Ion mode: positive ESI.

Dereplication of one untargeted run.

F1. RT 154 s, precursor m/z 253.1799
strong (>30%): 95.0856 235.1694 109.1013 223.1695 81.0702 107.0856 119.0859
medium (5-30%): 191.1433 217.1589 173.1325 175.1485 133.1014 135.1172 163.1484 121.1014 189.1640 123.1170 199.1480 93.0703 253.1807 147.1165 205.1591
C15H25O3+; most likely C15H24O3 as [M+H]+. No structure assigned.
Peaks:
81.0702 C6H9+
93.0703 C7H9+
95.0856 C7H11+
107.0856 C8H11+
109.1013 C8H13+
119.0859 C9H11+
121.1014 C9H13+
123.1170 C9H15+
133.1014 C10H13+
135.1172 C10H15+
147.1165 C11H15+
163.1484 C12H19+
173.1325 C13H17+
175.1485 C13H19+
189.1640 C14H21+
191.1433 C13H19O+
199.1480 C15H19+
205.1591 C14H21O+
217.1589 C15H21O+
223.1695 C14H23O2+
235.1694 C15H23O2+
253.1807 precursor

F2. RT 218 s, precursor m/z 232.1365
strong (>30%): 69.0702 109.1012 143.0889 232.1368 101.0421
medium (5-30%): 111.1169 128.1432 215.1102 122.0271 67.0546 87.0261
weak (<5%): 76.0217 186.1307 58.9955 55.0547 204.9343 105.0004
C11H22NO2S+; most likely C11H21NO2S as [M+H]+. No structure assigned. Likely class: Carboxylic acids and derivatives.
Structure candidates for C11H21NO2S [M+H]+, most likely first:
2-heptan-3-yl-1,3-thiazolidine-4-carboxylic acid, CCCCC(CC)C1NC(C(=O)O)CS1, p=0.29
2-heptyl-1,3-thiazolidine-4-carboxylic acid, CCCCCCCC1NC(C(=O)O)CS1, p=0.18
CCCCCC(C)C1NC(C(=O)O)CS1 (in silico), p=0.03
other, p=0.50
Peaks:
67.0546 C5H7+
69.0702 C5H9+
76.0217 C2H6NS+
87.0261 C4H7S+
101.0421 C5H9S+
109.1012 C8H13+
111.1169 C8H15+
122.0271 C3H8NO2S+
128.1432 C8H18N+
143.0889 C8H15S+
186.1307 C10H20NS+
215.1102 C11H19O2S+
232.1368 precursor

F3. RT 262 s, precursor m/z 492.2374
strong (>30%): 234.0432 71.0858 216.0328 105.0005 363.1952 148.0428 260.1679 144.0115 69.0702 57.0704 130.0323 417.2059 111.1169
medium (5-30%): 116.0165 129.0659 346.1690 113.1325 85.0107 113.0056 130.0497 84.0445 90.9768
C21H38N3O8S+; most likely C21H37N3O8S as [M+H]+. No structure assigned. Likely class: Carboxylic acids and derivatives.
Structure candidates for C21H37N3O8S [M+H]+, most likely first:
CCCCC(CC)COC(=O)CCSCC(NC(=O)CCC(N)C(=O)O)C(=O)NCC(=O)O (in silico), p=0.13
CCCCCCCCOC(=O)CCSCC(NC(=O)CCC(N)C(=O)O)C(=O)NCC(=O)O (in silico), p=0.04
other, p=0.83
Peaks:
57.0704 C4H9+
69.0702 C5H9+
71.0858 C5H11+
84.0445 C4H6NO+
85.0107 C4H5S+
105.0005 C3H5O2S+
111.1169 C8H15+
113.0056 C5H5OS+
113.1325 C8H17+
116.0165 C4H6NOS+
129.0659 C5H9N2O2+
130.0323 C5H8NOS+
130.0497 C5H8NO3+
144.0115 C5H6NO2S+
148.0428 C5H10NO2S+
216.0328 C8H10NO4S+
234.0432 C8H12NO5S+
260.1679 C13H26NO2S+
346.1690 C16H28NO5S+
363.1952 C16H31N2O5S+
417.2059 C19H33N2O6S+

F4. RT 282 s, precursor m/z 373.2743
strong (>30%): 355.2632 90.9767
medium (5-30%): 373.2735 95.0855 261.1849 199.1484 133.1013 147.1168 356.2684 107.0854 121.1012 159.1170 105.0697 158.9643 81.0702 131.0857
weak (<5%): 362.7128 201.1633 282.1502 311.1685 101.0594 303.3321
The ion is C24H37O3+.
Peaks:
81.0702 C6H9+
95.0855 C7H11+
101.0594 C5H9O2+
105.0697 C8H9+
107.0854 C8H11+
121.1012 C9H13+
131.0857 C10H11+
133.1013 C10H13+
147.1168 C11H15+
159.1170 C12H15+
199.1484 C15H19+
201.1633 C15H21+
261.1849 C17H25O2+
355.2632 C24H35O2+
373.2735 precursor
